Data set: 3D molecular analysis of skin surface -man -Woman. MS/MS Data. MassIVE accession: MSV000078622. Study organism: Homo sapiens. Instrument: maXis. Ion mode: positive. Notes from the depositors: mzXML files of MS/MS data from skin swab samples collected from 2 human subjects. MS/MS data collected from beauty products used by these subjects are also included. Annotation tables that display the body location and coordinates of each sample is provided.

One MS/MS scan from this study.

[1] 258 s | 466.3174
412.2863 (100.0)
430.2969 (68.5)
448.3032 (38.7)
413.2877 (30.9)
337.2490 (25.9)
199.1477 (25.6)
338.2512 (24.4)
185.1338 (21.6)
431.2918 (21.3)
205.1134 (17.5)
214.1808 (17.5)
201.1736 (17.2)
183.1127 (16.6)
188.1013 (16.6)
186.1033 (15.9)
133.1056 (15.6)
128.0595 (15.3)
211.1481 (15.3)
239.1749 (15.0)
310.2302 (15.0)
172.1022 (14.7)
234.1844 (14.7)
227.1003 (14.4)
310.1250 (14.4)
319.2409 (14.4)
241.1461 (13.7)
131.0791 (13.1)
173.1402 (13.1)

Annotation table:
1 (466.3174): The ion is C26H44NO6+. Likely class: Steroids and steroid derivatives.
Peak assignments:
- 448.3032 C26H42NO5+
- 430.2969 C26H40NO4+
- 412.2863 C26H38NO3+
- 319.2409 C24H31+
- 234.1844 C15H24NO+
- 214.1808 C12H24NO2+
- 211.1481 C16H19+
- 199.1477 C15H19+
- 185.1338 C14H17+
